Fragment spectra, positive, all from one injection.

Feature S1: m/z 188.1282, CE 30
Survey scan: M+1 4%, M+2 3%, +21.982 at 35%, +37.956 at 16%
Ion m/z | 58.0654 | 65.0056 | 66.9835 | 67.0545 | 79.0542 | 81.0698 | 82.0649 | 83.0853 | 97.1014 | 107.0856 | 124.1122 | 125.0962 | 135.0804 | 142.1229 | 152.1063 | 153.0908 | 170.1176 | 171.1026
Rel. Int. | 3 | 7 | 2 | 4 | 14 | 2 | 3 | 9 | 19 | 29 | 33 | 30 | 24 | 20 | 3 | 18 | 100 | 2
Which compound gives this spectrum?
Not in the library, but it fragments like Azelaic acid (O=C(O)CCCCCCCC(=O)O) offset by -0.9840 = +HN -O. Likely C9H17NO3, observed as [M+H]+. The formula is firmer than the structure. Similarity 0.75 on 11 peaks. Elutes at 816 s.
Annotated peaks: 171.1026 C9H15O3+ (NH3 lost); 170.1176 C9H16NO2+ (H2O lost); 153.0908 C9H13O2+ (H2O + NH3 lost); 152.1063 C9H14NO+ (2 H2O lost); 142.1229 C8H16NO+ (CH2O2 lost); 135.0804 C9H11O+ (2 H2O + NH3 lost); 125.0962 C8H13O+ (CH5NO2 lost); 124.1122 C8H14N+ (CH2O2 + H2O lost); 107.0856 C8H11+ (CH7NO3 lost); 97.1014 C7H13+ (C2H5NO3 lost); 83.0853 C6H11+; 82.0649 C5H8N+; 81.0698 C6H9+; 79.0542 C6H7+; 67.0545 C5H7+

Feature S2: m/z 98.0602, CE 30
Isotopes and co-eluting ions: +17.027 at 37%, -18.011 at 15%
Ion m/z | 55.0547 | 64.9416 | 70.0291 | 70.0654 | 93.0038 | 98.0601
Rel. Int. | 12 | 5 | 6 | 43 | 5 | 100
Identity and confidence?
Ion formula C5H8NO+; adduct and structure open. Possibly formed in the source. Elutes at 817 s.
Annotated peaks: 98.0601 precursor; 70.0654 C4H8N+ (CO lost); 70.0291 C3H4NO+ (C2H4 lost); 55.0547 C4H7+ (HNCO lost)

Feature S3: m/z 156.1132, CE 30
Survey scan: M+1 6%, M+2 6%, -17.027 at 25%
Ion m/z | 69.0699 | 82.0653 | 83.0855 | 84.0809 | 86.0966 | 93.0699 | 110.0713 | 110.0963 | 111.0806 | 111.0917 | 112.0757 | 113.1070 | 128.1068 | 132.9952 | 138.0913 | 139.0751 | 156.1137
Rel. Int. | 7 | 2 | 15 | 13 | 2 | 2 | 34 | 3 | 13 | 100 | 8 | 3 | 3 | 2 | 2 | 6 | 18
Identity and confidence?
Ion formula C7H14N3O+; adduct and structure open. Likely class: Carboxylic acids and derivatives. Elutes at 816 s.
Annotated peaks: 156.1137 precursor; 112.0757 C6H10NO+ (CH4N2 lost); 111.0917 C6H11N2+ (CH3NO lost); 110.0713 C5H8N3+ (C2H6O lost); 84.0809 C5H10N+ (C2H4N2O lost); 83.0855 C6H11+ (CH3N3O lost); 69.0699 C5H9+ (C2H5N3O lost)

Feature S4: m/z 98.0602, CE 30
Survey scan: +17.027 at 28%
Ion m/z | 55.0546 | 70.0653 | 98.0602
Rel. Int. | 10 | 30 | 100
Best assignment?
Ion formula C5H8NO+; adduct and structure open. Possibly formed in the source. Elutes at 813 s.
Annotated peaks: 98.0602 precursor; 70.0653 C4H8N+ (CO lost); 55.0546 C4H7+ (HNCO lost)

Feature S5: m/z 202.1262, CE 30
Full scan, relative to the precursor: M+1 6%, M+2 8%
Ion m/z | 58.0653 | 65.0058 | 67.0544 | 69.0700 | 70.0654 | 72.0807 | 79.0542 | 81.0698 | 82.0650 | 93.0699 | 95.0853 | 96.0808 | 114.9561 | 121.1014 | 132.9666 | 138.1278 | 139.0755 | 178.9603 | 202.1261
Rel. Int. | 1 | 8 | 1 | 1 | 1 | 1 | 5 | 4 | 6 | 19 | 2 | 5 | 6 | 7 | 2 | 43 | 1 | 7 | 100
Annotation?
Level 3: C10H19NOS | [M+H]+ | 9-methanesulfinylnonanenitrile or isomer | CS(=O)CCCCCCCCC#N. Compound class: Sulfoxides. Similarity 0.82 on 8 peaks. Elutes at 811 s.
Annotated peaks: 202.1261 precursor; 138.1278 C9H16N+ (CH4OS lost); 121.1014 C9H13+ (CH7NOS lost); 96.0808 C6H10N+; 95.0853 C7H11+; 93.0699 C7H9+; 82.0650 C5H8N+; 81.0698 C6H9+; 79.0542 C6H7+

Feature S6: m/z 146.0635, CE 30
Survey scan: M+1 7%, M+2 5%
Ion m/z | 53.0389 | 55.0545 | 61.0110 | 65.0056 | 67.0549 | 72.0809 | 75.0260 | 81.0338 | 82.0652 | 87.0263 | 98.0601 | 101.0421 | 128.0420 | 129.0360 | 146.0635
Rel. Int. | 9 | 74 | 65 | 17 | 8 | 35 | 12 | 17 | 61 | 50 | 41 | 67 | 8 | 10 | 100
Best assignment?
Ion formula C6H12NOS+; adduct and structure open. Likely class: Sulfoxides. Elutes at 814 s.
Annotated peaks: 146.0635 precursor; 129.0360 C6H9OS+ (NH3 lost); 101.0421 C5H9S+ (CH3NO lost); 98.0601 C5H8NO+ (CH4S lost); 87.0263 C4H7S+ (C2H5NO lost); 82.0652 C5H8N+ (CH4OS lost); 81.0338 C5H5O+ (CH7NS lost); 75.0260 C3H7S+ (C3H5NO lost); 72.0809 C4H10N+ (C2H2OS lost); 67.0549 C5H7+ (CH5NOS lost); 65.0056 CH5OS+ (C5H7N lost); 61.0110 C2H5S+ (C4H7NO lost); 55.0545 C4H7+ (C2H5NOS lost); 53.0389 C4H5+ (C2H7NOS lost)

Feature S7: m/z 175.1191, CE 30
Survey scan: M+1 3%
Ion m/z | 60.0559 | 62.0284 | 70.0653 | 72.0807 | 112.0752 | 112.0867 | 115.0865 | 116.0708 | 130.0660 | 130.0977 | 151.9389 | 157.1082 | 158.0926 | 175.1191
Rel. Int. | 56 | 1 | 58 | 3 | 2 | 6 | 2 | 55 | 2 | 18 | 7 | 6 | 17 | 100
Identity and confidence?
Level 2: Arginine | C6H14N4O2 | [M+H]+ | NC(N)=NCCCC(N)C(=O)O. (Carboxylic acids and derivatives). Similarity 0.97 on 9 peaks. Elutes at 811 s.
Annotated peaks: 175.1191 precursor; 158.0926 C6H12N3O2+ (NH3 lost); 157.1082 C6H13N4O+ (H2O lost); 130.0977 C5H12N3O+ (CH3NO lost); 116.0708 C5H10NO2+ from *CCCC(N)C(=O)O; 115.0865 C5H11N2O+ (CH4N2O lost); 112.0867 C5H10N3+ (CH5NO2 lost); 72.0807 C4H10N+; 70.0653 C4H8N+

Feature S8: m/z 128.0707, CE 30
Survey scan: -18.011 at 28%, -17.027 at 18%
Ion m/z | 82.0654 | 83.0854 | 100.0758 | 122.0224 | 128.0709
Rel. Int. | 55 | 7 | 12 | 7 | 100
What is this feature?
Ion formula C6H10NO2+; adduct and structure open. Likely class: Carboxylic acids and derivatives. Elutes at 810 s.
Annotated peaks: 128.0709 precursor; 100.0758 C5H10NO+ (CO lost); 82.0654 C5H8N+ (CH2O2 lost)

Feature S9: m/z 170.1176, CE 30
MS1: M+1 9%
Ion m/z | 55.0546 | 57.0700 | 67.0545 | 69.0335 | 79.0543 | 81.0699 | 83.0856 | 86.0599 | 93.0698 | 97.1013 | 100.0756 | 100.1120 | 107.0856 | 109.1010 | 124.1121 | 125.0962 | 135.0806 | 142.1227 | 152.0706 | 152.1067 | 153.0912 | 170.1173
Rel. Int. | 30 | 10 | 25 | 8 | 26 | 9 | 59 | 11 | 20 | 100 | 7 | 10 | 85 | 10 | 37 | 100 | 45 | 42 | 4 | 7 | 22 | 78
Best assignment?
Ion formula C9H16NO2+; adduct and structure open. Elutes at 813 s.
Annotated peaks: 170.1173 precursor; 153.0912 C9H13O2+ (NH3 lost); 152.1067 C9H14NO+ (H2O lost); 142.1227 C8H16NO+ (CO lost); 135.0806 C9H11O+ (H2O + NH3 lost); 125.0962 C8H13O+ (CH3NO lost); 124.1121 C8H14N+ (CH2O2 lost); 109.1010 C8H13+ (CH3NO2 lost); 107.0856 C8H11+ (CH5NO2 lost); 100.1120 C6H14N+ (C3H2O2 lost); 100.0756 C5H10NO+ (C4H6O lost); 97.1013 C7H13+ (C2H3NO2 lost); 93.0698 C7H9+ (C2H7NO2 lost); 86.0599 C4H8NO+ (C5H8O lost); 83.0856 C6H11+ (C3H5NO2 lost); 81.0699 C6H9+ (C3H7NO2 lost); 79.0543 C6H7+ (C3H9NO2 lost); 69.0335 C4H5O+; 67.0545 C5H7+; 57.0700 C4H9+; 55.0546 C4H7+

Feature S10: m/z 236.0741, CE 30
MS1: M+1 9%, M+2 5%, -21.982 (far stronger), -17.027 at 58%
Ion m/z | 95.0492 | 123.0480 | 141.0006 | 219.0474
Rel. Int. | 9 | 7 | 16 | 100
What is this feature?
C12H10O2S, seen as [M+NH4]+; assigned to Diphenylsulfone, O=S(=O)(c1ccccc1)c1ccccc1. Likely class: Benzene and substituted derivatives. Elutes at 817 s.
Possible structures for C12H10O2S [M+NH4]+ (probability): Diphenylsulfone, O=S(=O)(c1ccccc1)c1ccccc1, p=95%; not listed, p=5%
Annotated peaks: 219.0474 C12H11O2S+ (NH3 lost); 141.0006 C6H5O2S+ from *S(=O)(=O)c1ccccc1; 95.0492 C6H7O+

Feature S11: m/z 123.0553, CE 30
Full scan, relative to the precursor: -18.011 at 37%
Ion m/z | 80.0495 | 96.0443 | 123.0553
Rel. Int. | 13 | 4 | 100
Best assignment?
C6H6N2O, seen as [M+H]+; assigned to Nicotinamide, NC(=O)c1cccnc1. Likely class: Pyridines and derivatives. Elutes at 816 s.
Possible structures for C6H6N2O [M+H]+ (probability): Nicotinamide, NC(=O)c1cccnc1, p=93%; Isonicotinamide, NC(=O)c1ccncc1, p=4%; not listed, p=3%
Annotated peaks: 123.0553 precursor; 96.0443 C5H6NO+ (HCN lost); 80.0495 C5H6N+ (HNCO lost)

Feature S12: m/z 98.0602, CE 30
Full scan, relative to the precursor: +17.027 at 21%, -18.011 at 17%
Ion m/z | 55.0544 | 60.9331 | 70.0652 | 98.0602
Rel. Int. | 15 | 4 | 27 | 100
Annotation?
Ion formula C5H8NO+; adduct and structure open. Possibly formed in the source. Elutes at 809 s.
Annotated peaks: 98.0602 precursor; 70.0652 C4H8N+ (CO lost); 55.0544 C4H7+ (HNCO lost)

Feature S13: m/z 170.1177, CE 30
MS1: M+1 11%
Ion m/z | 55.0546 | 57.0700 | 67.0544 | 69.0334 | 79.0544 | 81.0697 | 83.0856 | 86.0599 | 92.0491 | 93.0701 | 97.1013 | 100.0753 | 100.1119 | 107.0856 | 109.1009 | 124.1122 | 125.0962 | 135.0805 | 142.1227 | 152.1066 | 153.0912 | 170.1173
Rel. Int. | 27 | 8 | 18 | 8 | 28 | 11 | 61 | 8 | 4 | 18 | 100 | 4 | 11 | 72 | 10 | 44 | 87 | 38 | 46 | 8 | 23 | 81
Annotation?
Ion formula C9H16NO2+; adduct and structure open. Elutes at 810 s.
Annotated peaks: 170.1173 precursor; 153.0912 C9H13O2+ (NH3 lost); 152.1066 C9H14NO+ (H2O lost); 142.1227 C8H16NO+ (CO lost); 135.0805 C9H11O+ (H2O + NH3 lost); 125.0962 C8H13O+ (CH3NO lost); 124.1122 C8H14N+ (CH2O2 lost); 109.1009 C8H13+ (CH3NO2 lost); 107.0856 C8H11+ (CH5NO2 lost); 100.1119 C6H14N+ (C3H2O2 lost); 97.1013 C7H13+ (C2H3NO2 lost); 93.0701 C7H9+ (C2H7NO2 lost); 86.0599 C4H8NO+ (C5H8O lost); 83.0856 C6H11+ (C3H5NO2 lost); 81.0697 C6H9+ (C3H7NO2 lost); 79.0544 C6H7+ (C3H9NO2 lost); 69.0334 C4H5O+; 67.0544 C5H7+; 57.0700 C4H9+; 55.0546 C4H7+

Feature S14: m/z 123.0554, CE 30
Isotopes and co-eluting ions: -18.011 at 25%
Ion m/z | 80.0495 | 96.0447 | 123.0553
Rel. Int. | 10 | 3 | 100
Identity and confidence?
C6H6N2O, seen as [M+H]+; assigned to Nicotinamide, NC(=O)c1cccnc1. Likely class: Pyridines and derivatives. Elutes at 813 s.
Possible structures for C6H6N2O [M+H]+ (probability): Nicotinamide, NC(=O)c1cccnc1, p=93%; Isonicotinamide, NC(=O)c1ccncc1, p=4%; not listed, p=3%
Annotated peaks: 123.0553 precursor; 96.0447 C5H6NO+ (HCN lost); 80.0495 C5H6N+ (HNCO lost)

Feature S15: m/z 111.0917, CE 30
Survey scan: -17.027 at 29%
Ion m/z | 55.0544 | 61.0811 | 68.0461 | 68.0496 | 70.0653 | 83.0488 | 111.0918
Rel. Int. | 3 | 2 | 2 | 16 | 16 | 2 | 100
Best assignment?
Ion formula C6H11N2+; adduct and structure open. Elutes at 817 s.
Annotated peaks: 111.0918 precursor; 70.0653 C4H8N+ (C2H3N lost); 68.0496 C4H6N+ (C2H5N lost); 55.0544 C4H7+ (C2H4N2 lost)

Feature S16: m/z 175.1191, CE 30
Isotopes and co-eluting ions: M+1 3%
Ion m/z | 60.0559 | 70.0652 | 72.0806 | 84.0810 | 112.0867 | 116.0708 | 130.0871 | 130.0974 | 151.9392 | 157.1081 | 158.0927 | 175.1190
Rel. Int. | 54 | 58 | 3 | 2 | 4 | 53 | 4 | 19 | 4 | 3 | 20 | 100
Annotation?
[M+H]+, C6H14N4O2, NC(N)=NCCCC(N)C(=O)O, Arginine [level 2]. (Organic acids and derivatives / Carboxylic acids and derivatives). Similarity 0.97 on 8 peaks. Elutes at 815 s.
Annotated peaks: 175.1190 precursor; 158.0927 C6H12N3O2+ (NH3 lost); 157.1081 C6H13N4O+ (H2O lost); 130.0974 C5H12N3O+ (CH3NO lost); 116.0708 C5H10NO2+ from *CCCC(N)C(=O)O; 112.0867 C5H10N3+ (CH5NO2 lost); 72.0806 C4H10N+; 70.0652 C4H8N+

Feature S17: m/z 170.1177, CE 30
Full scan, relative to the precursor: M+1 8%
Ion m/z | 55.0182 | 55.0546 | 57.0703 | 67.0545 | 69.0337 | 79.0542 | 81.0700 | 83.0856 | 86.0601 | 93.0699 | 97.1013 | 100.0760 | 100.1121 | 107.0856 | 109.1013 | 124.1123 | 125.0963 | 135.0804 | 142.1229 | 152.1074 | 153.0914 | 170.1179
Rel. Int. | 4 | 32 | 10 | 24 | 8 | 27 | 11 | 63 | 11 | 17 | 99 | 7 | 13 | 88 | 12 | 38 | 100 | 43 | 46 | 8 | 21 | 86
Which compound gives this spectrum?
Ion formula C9H16NO2+; adduct and structure open. Elutes at 819 s.
Annotated peaks: 170.1179 precursor; 153.0914 C9H13O2+ (NH3 lost); 152.1074 C9H14NO+ (H2O lost); 142.1229 C8H16NO+ (CO lost); 135.0804 C9H11O+ (H2O + NH3 lost); 125.0963 C8H13O+ (CH3NO lost); 124.1123 C8H14N+ (CH2O2 lost); 109.1013 C8H13+ (CH3NO2 lost); 107.0856 C8H11+ (CH5NO2 lost); 100.1121 C6H14N+ (C3H2O2 lost); 100.0760 C5H10NO+ (C4H6O lost); 97.1013 C7H13+ (C2H3NO2 lost); 93.0699 C7H9+ (C2H7NO2 lost); 86.0601 C4H8NO+ (C5H8O lost); 83.0856 C6H11+ (C3H5NO2 lost); 81.0700 C6H9+ (C3H7NO2 lost); 79.0542 C6H7+ (C3H9NO2 lost); 69.0337 C4H5O+; 67.0545 C5H7+; 57.0703 C4H9+; 55.0546 C4H7+; 55.0182 C3H3O+

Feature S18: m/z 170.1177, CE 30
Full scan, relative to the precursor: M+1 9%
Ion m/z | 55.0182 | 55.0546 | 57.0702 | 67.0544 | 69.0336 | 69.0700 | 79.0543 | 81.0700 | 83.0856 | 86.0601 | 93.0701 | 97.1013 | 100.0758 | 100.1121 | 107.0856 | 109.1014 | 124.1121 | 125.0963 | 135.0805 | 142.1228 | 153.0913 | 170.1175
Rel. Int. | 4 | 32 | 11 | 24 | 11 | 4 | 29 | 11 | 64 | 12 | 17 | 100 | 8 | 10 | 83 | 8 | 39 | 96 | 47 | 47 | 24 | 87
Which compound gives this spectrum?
Ion formula C9H16NO2+; adduct and structure open. Elutes at 816 s.
Annotated peaks: 170.1175 precursor; 153.0913 C9H13O2+ (NH3 lost); 142.1228 C8H16NO+ (CO lost); 135.0805 C9H11O+ (H2O + NH3 lost); 125.0963 C8H13O+ (CH3NO lost); 124.1121 C8H14N+ (CH2O2 lost); 109.1014 C8H13+ (CH3NO2 lost); 107.0856 C8H11+ (CH5NO2 lost); 100.1121 C6H14N+ (C3H2O2 lost); 100.0758 C5H10NO+ (C4H6O lost); 97.1013 C7H13+ (C2H3NO2 lost); 93.0701 C7H9+ (C2H7NO2 lost); 86.0601 C4H8NO+ (C5H8O lost); 83.0856 C6H11+ (C3H5NO2 lost); 81.0700 C6H9+ (C3H7NO2 lost); 79.0543 C6H7+ (C3H9NO2 lost); 69.0336 C4H5O+; 67.0544 C5H7+; 57.0702 C4H9+; 55.0546 C4H7+; 55.0182 C3H3O+

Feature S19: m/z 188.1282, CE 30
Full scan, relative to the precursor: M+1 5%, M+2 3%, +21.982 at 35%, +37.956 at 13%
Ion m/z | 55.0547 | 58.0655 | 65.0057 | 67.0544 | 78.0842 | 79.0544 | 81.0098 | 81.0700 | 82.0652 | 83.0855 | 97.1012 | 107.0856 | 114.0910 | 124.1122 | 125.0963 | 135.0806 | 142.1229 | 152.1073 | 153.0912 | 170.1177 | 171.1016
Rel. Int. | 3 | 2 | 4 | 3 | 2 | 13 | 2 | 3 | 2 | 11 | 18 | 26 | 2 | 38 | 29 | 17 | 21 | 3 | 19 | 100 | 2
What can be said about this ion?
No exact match. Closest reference: Azelaic acid, O=C(O)CCCCCCCC(=O)O ([M+H]+ 189.1121), shifted by -0.9840 (+HN -O). So [M+H]+ of C9H17NO3. The scaffold is a hypothesis. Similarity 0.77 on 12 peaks. Elutes at 812 s.
Annotated peaks: 171.1016 C9H15O3+ (NH3 lost); 170.1177 C9H16NO2+ (H2O lost); 153.0912 C9H13O2+ (H2O + NH3 lost); 152.1073 C9H14NO+ (2 H2O lost); 142.1229 C8H16NO+ (CH2O2 lost); 135.0806 C9H11O+ (2 H2O + NH3 lost); 125.0963 C8H13O+ (CH5NO2 lost); 124.1122 C8H14N+ (CH2O2 + H2O lost); 107.0856 C8H11+ (CH7NO3 lost); 97.1012 C7H13+ (C2H5NO3 lost); 83.0855 C6H11+; 82.0652 C5H8N+; 81.0700 C6H9+; 79.0544 C6H7+; 67.0544 C5H7+; 55.0547 C4H7+

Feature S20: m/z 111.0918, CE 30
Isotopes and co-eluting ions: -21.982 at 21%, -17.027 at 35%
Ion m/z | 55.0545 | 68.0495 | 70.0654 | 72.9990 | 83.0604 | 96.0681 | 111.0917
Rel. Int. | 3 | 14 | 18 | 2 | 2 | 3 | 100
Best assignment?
Ion formula C6H11N2+; adduct and structure open. Elutes at 810 s.
Annotated peaks: 111.0917 precursor; 83.0604 C4H7N2+ (C2H4 lost); 70.0654 C4H8N+ (C2H3N lost); 68.0495 C4H6N+ (C2H5N lost); 55.0545 C4H7+ (C2H4N2 lost)

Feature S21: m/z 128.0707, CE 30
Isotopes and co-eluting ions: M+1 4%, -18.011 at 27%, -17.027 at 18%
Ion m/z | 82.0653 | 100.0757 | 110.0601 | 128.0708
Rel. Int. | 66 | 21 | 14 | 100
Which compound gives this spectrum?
Ion formula C6H10NO2+; adduct and structure open. Elutes at 817 s.
Annotated peaks: 128.0708 precursor; 110.0601 C6H8NO+ (H2O lost); 100.0757 C5H10NO+ (CO lost); 82.0653 C5H8N+ (CH2O2 lost)

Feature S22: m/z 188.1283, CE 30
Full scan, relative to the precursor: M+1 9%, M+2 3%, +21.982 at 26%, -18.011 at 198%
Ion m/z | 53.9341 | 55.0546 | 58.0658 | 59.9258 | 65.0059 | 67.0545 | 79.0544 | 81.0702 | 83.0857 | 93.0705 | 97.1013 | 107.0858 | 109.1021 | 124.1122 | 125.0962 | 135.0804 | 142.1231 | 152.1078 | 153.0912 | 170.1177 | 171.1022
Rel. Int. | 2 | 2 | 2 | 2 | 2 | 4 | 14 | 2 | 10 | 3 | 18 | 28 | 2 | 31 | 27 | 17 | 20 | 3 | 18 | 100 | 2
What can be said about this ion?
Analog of Azelaic acid (O=C(O)CCCCCCCC(=O)O); mass difference -0.9840, +HN -O. Ion C9H18NO3+, neutral C9H17NO3. The formula is firmer than the structure. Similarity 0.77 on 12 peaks. Elutes at 819 s.
Annotated peaks: 171.1022 C9H15O3+ (NH3 lost); 170.1177 C9H16NO2+ (H2O lost); 153.0912 C9H13O2+ (H2O + NH3 lost); 152.1078 C9H14NO+ (2 H2O lost); 142.1231 C8H16NO+ (CH2O2 lost); 135.0804 C9H11O+ (2 H2O + NH3 lost); 125.0962 C8H13O+ (CH5NO2 lost); 124.1122 C8H14N+ (CH2O2 + H2O lost); 109.1021 C8H13+ (CH5NO3 lost); 107.0858 C8H11+ (CH7NO3 lost); 97.1013 C7H13+ (C2H5NO3 lost); 93.0705 C7H9+ (C2H9NO3 lost); 83.0857 C6H11+; 81.0702 C6H9+; 79.0544 C6H7+; 67.0545 C5H7+; 55.0546 C4H7+

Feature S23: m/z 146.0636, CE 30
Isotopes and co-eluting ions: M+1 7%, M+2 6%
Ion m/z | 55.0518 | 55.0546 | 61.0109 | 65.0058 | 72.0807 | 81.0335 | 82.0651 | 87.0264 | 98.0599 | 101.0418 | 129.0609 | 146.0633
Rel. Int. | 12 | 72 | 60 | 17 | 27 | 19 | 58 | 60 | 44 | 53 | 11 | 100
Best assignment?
Ion formula C6H12NOS+; adduct and structure open. Elutes at 811 s.
Annotated peaks: 146.0633 precursor; 101.0418 C5H9S+ (CH3NO lost); 98.0599 C5H8NO+ (CH4S lost); 87.0264 C4H7S+ (C2H5NO lost); 82.0651 C5H8N+ (CH4OS lost); 81.0335 C5H5O+ (CH7NS lost); 72.0807 C4H10N+ (C2H2OS lost); 65.0058 CH5OS+ (C5H7N lost); 61.0109 C2H5S+ (C4H7NO lost); 55.0546 C4H7+ (C2H5NOS lost)

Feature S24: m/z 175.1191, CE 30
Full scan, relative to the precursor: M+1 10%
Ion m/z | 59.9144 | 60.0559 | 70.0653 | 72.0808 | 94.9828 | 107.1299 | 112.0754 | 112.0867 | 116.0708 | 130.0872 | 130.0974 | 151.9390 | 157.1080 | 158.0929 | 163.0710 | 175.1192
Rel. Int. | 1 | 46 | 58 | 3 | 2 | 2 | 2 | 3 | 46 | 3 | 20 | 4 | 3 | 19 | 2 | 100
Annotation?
[M+H]+ of Arginine (C6H14N4O2); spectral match. NC(N)=NCCCC(N)C(=O)O. (Organic acids and derivatives > Carboxylic acids and derivatives). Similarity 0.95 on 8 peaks. Elutes at 819 s.
Annotated peaks: 175.1192 precursor; 158.0929 C6H12N3O2+ (NH3 lost); 157.1080 C6H13N4O+ (H2O lost); 130.0974 C5H12N3O+ (CH3NO lost); 116.0708 C5H10NO2+ from *CCCC(N)C(=O)O; 112.0867 C5H10N3+ (CH5NO2 lost); 72.0808 C4H10N+; 70.0653 C4H8N+

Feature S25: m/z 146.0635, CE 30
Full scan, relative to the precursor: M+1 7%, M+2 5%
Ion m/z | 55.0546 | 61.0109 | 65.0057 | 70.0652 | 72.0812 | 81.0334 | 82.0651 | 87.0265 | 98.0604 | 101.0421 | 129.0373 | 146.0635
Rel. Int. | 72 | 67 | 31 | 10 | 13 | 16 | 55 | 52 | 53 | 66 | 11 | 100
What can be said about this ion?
Ion formula C6H12NOS+; adduct and structure open. Likely class: Sulfoxides. Elutes at 818 s.
Annotated peaks: 146.0635 precursor; 129.0373 C6H9OS+ (NH3 lost); 101.0421 C5H9S+ (CH3NO lost); 98.0604 C5H8NO+ (CH4S lost); 87.0265 C4H7S+ (C2H5NO lost); 82.0651 C5H8N+ (CH4OS lost); 81.0334 C5H5O+ (CH7NS lost); 72.0812 C4H10N+ (C2H2OS lost); 70.0652 C4H8N+ (C2H4OS lost); 65.0057 CH5OS+ (C5H7N lost); 61.0109 C2H5S+ (C4H7NO lost); 55.0546 C4H7+ (C2H5NOS lost)

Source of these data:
Species: Arabidopsis thaliana
MS platform: Thermo Q Exactive HF hybrid Orbitrap
Sample: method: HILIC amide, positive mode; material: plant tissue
Study: Arabidopsis Nit1 knockout metabolomics
Repository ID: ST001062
